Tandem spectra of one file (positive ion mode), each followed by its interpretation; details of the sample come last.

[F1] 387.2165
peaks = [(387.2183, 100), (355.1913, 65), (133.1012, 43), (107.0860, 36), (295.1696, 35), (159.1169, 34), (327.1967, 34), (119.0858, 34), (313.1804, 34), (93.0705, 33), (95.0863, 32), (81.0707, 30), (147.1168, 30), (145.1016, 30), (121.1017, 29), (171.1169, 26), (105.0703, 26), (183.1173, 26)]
Main product ions: 355.1913 C22H27O4+, 327.1967 C21H27O3+, 295.1696 C20H23O2+, 159.1169 C12H15+, 133.1012 C10H13+, 107.0860 C8H11+. Ion formula C23H31O5+; adduct and structure open. Retention 10.3 min.

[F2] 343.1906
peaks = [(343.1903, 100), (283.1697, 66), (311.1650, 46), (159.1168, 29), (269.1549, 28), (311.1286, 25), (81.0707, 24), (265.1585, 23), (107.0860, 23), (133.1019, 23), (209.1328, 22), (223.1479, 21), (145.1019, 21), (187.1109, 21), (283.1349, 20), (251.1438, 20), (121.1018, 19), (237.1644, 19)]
Ion formula C21H27O4+; adduct and structure open. Retention 10.3 min.

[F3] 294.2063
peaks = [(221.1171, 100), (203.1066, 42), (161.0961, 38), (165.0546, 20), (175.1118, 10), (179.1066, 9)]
Ion formula C17H28NO3+; adduct and structure open. Class: Benzene and substituted derivatives. Retention 10.3 min.

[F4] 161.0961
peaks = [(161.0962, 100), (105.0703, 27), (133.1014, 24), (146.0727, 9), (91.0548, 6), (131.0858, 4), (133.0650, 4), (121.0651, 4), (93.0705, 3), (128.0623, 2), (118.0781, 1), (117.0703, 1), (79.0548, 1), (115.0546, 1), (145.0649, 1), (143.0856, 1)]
Fragment formulas: 133.1014 C10H13+, 105.0703 C8H9+. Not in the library, but it fragments like 4-Phenyl-3-buten-2-one (CC(=O)C=Cc1ccccc1) offset by +14.0157 = +CH2. Ion C11H13O+, neutral C11H12O. Suggests one more CH2 (methylated form or homolog). Treat the relationship as a lead only. Retention 10.3 min.

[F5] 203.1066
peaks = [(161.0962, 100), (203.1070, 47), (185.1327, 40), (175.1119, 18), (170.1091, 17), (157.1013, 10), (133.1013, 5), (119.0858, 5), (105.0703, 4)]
Ion formula C13H15O2+; adduct and structure open. Retention 10.3 min.

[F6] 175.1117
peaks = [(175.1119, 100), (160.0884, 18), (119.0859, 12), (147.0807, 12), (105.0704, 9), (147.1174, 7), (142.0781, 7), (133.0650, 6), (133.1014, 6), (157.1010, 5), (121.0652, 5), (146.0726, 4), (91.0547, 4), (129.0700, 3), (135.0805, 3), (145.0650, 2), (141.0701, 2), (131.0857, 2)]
Assigned ions: 147.0807 C10H11O+, 119.0859 C9H11+, 105.0704 C8H9+. Ion formula C12H15O+; adduct and structure open. Retention 10.4 min.

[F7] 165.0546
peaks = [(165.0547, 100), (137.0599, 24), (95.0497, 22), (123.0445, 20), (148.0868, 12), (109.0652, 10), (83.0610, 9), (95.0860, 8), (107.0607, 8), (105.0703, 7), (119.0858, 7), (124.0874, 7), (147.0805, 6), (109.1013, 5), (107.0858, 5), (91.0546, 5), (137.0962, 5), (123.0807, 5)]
Ion formula C9H9O3+; adduct and structure open. Retention 10.4 min.

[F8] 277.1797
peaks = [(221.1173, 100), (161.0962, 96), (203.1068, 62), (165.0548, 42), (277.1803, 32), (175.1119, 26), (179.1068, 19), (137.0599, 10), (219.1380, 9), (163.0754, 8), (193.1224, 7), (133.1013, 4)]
Peaks explained: 221.1173 C13H17O3+, 203.1068 C13H15O2+, 161.0962 C11H13O+. Ion formula C17H25O3+; adduct and structure open. Retention 10.4 min.

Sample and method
Source given for the study: environmental samples
Instrument: Q Exactive
Preparation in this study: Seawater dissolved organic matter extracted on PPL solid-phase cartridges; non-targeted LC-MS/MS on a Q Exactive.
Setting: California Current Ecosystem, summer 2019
Extract: PPL solid-phase extraction
Material: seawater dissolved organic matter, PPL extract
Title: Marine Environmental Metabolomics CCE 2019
